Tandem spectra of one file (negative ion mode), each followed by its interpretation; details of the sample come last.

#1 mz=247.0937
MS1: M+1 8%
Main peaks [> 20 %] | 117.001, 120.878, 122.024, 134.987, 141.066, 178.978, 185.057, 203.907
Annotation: Ion C9H15N2O6-, likely [M-H]- of C9H16N2O6; structure open. Likely class: Carboxylic acids and derivatives. Estimated probability 0.97. RT 1.4 min. CE 35.
Fragment ions: 122.024 C6H4NO2-; 141.066 C6H9N2O2-; 185.057 C7H9N2O4-
Possible structures for C9H16N2O6 [M-H]- (probability): Glu-Thr, CC(O)C(NC(=O)C(N)CCC(=O)O)C(=O)O, p=0.08; gamma-glutamylthreonine, CC(O)C(NC(=O)CCC(N)C(=O)O)C(=O)O, p=0.03; not listed, p=0.89

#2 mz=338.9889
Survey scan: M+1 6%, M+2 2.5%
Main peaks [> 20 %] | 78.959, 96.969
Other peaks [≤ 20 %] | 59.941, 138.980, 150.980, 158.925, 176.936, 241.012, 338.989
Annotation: Ion C6H13O12P2-, likely [M-H]- of C6H14O12P2; structure open. Likely class: Organooxygen compounds. Estimated probability 0.99. RT 1.5 min. CE 35.
Fragment ions: 78.959 O3P-; 96.969 H2O4P-; 241.012 C6H10O8P-; 338.989 C6H13O12P2- precursor
Possible structures for C6H14O12P2 [M-H]- (probability): Fosfructose, O=P(O)(O)OCC1OC(O)(COP(=O)(O)O)C(O)C1O, p=0.30; 1,6-di-O-phosphono-fructose, O=C(COP(=O)(O)O)C(O)C(O)C(O)COP(=O)(O)O, p=0.14; Fructose 2,6-bisphosphate, O=P(O)(O)OCC1OC(CO)(OP(=O)(O)O)C(O)C1O, p=0.13; not listed, p=0.43

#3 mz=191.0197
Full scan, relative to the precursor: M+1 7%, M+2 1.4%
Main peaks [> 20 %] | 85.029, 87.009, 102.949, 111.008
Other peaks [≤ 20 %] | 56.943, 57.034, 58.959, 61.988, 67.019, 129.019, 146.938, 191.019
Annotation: Citric acid, C6H8O7, [M-H]-, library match (level 2). SMILES O=C(O)CC(O)(CC(=O)O)C(=O)O. Class: Organic acids and derivatives > Carboxylic acids and derivatives. RT 1.5 min. CE 35.
Fragment ions: 57.034 C3H5O-; 67.019 C4H3O-; 85.029 C4H5O2-; 87.009 C3H3O3-; 111.008 C5H3O3-; 129.019 C5H5O4-; 191.019 C6H7O7- precursor

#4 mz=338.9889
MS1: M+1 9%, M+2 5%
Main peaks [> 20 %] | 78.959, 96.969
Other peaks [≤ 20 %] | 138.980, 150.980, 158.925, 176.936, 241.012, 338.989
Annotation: Ion C6H13O12P2-, likely [M-H]- of C6H14O12P2; structure open. Likely class: Organooxygen compounds. Estimated probability 0.99. RT 1.6 min. CE 35.
Fragment ions: 78.959 O3P-; 96.969 H2O4P-; 138.980 C2H4O5P-; 241.012 C6H10O8P-; 338.989 C6H13O12P2- precursor
Possible structures for C6H14O12P2 [M-H]- (probability): Fosfructose, O=P(O)(O)OCC1OC(O)(COP(=O)(O)O)C(O)C1O, p=0.30; 1,6-di-O-phosphono-fructose, O=C(COP(=O)(O)O)C(O)C(O)C(O)COP(=O)(O)O, p=0.14; Fructose 2,6-bisphosphate, O=P(O)(O)OCC1OC(CO)(OP(=O)(O)O)C(O)C1O, p=0.13; not listed, p=0.43

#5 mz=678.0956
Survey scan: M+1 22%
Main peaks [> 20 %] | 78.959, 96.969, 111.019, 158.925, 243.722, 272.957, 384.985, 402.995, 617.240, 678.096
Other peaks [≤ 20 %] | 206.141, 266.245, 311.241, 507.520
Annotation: Ion C20H30N3O19P2-, likely [M-H]- of C20H31N3O19P2; structure open. Likely class: Pyrimidine nucleotides. Estimated probability 0.96. RT 1.6 min. CE 35.
Fragment ions: 78.959 O3P-; 96.969 H2O4P-; 111.019 C4H3N2O2-; 272.957 C5H7O9P2-; 678.096 C20H30N3O19P2- precursor
Possible structures for C20H31N3O19P2 [M-H]- (probability): UDP-N-acetylmuramic acid, CC(=O)NC1C(OP(=O)(O)OP(=O)(O)OCC2OC(n3ccc(=O)[nH]c3=O)C(O)C2O)OC(CO)C(O)C1OC(C)C(=O)O, p=0.51; CC(=O)NC1C(OP(=O)(O)OP(=O)(O)OCC2OC(n3ccc(=O)[nH]c3=O)C(O)C2O)OC(CO)C(O)C1OC(=O)CCO, p=0.07; not listed, p=0.42

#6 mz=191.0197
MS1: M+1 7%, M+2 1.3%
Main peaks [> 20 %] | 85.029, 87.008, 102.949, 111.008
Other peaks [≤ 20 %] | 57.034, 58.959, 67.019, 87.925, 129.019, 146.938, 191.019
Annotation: Citric acid, C6H8O7, [M-H]-, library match (level 2). SMILES O=C(O)CC(O)(CC(=O)O)C(=O)O. Compound class: Organic acids and derivatives > Carboxylic acids and derivatives. RT 1.6 min. CE 35.
Fragment ions: 57.034 C3H5O-; 85.029 C4H5O2-; 87.008 C3H3O3-; 111.008 C5H3O3-; 129.019 C5H5O4-; 191.019 C6H7O7- precursor

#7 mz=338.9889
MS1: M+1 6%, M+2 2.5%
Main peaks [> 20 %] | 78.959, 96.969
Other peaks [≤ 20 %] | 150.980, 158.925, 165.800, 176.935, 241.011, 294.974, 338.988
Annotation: Ion C6H13O12P2-, likely [M-H]- of C6H14O12P2; structure open. Likely class: Organooxygen compounds. Estimated probability 0.99. RT 1.7 min. CE 35.
Fragment ions: 78.959 O3P-; 96.969 H2O4P-; 241.011 C6H10O8P-; 338.988 C6H13O12P2- precursor
Possible structures for C6H14O12P2 [M-H]- (probability): Fosfructose, O=P(O)(O)OCC1OC(O)(COP(=O)(O)O)C(O)C1O, p=0.30; 1,6-di-O-phosphono-fructose, O=C(COP(=O)(O)O)C(O)C(O)C(O)COP(=O)(O)O, p=0.14; Fructose 2,6-bisphosphate, O=P(O)(O)OCC1OC(CO)(OP(=O)(O)O)C(O)C1O, p=0.13; not listed, p=0.43

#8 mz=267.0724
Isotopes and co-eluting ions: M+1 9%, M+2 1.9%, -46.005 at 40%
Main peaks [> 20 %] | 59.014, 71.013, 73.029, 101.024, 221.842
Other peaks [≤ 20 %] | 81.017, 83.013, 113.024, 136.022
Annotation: The ion is C9H15O9-. Estimated probability 1.00. RT 1.7 min. CE 35.
Fragment ions: 59.014 C2H3O2-; 71.013 C3H3O2-; 73.029 C3H5O2-; 83.013 C4H3O2-; 101.024 C4H5O3-; 113.024 C5H5O3-

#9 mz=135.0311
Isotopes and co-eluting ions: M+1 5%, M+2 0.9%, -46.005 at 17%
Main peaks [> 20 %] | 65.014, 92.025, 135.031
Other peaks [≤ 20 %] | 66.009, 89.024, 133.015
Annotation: The ion is C5H3N4O-. Likely class: Imidazopyrimidines. Estimated probability 1.00. RT 1.7 min. CE 35.
Fragment ions: 65.014 C3HN2-; 92.025 C4H2N3-; 135.031 C5H3N4O- precursor

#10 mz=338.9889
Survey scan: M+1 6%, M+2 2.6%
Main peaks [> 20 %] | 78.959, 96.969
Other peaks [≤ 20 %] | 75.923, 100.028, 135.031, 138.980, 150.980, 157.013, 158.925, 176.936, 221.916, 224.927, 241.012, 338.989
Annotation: Ion C6H13O12P2-, likely [M-H]- of C6H14O12P2; structure open. Likely class: Organooxygen compounds. Estimated probability 0.99. RT 1.7 min. CE 35.
Fragment ions: 78.959 O3P-; 96.969 H2O4P-; 138.980 C2H4O5P-; 241.012 C6H10O8P-; 338.989 C6H13O12P2- precursor
Possible structures for C6H14O12P2 [M-H]- (probability): Fosfructose, O=P(O)(O)OCC1OC(O)(COP(=O)(O)O)C(O)C1O, p=0.30; 1,6-di-O-phosphono-fructose, O=C(COP(=O)(O)O)C(O)C(O)C(O)COP(=O)(O)O, p=0.14; Fructose 2,6-bisphosphate, O=P(O)(O)OCC1OC(CO)(OP(=O)(O)O)C(O)C1O, p=0.13; not listed, p=0.43

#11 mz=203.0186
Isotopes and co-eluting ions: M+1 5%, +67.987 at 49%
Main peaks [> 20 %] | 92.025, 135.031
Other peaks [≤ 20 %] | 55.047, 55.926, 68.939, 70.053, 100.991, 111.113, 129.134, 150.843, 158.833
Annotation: Ion C6H4N4NaO3-, likely [M-H+HCOONa]- of C5H4N4O; structure open. Likely class: Imidazopyrimidines. Another ion of the same compound would help confirm this. Estimated probability 0.93. RT 1.8 min. CE 35.
Fragment ions: 92.025 C4H2N3-; 135.031 C5H3N4O-

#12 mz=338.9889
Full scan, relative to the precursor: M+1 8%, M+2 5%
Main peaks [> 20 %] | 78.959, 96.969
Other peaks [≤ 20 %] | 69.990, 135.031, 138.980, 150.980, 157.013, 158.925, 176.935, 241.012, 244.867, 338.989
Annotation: Ion C6H13O12P2-, likely [M-H]- of C6H14O12P2; structure open. Likely class: Organooxygen compounds. Estimated probability 0.99. RT 1.8 min. CE 35.
Fragment ions: 78.959 O3P-; 96.969 H2O4P-; 138.980 C2H4O5P-; 150.980 C3H4O5P-; 241.012 C6H10O8P-; 338.989 C6H13O12P2- precursor
Possible structures for C6H14O12P2 [M-H]- (probability): Fosfructose, O=P(O)(O)OCC1OC(O)(COP(=O)(O)O)C(O)C1O, p=0.30; 1,6-di-O-phosphono-fructose, O=C(COP(=O)(O)O)C(O)C(O)C(O)COP(=O)(O)O, p=0.14; Fructose 2,6-bisphosphate, O=P(O)(O)OCC1OC(CO)(OP(=O)(O)O)C(O)C1O, p=0.13; not listed, p=0.43

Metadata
Organism: Vibrio cholerae
Acquired on: Thermo Fusion Orbitrap
Method: rp neg
Material: bacterial cells
Strain: N16961 background
Title: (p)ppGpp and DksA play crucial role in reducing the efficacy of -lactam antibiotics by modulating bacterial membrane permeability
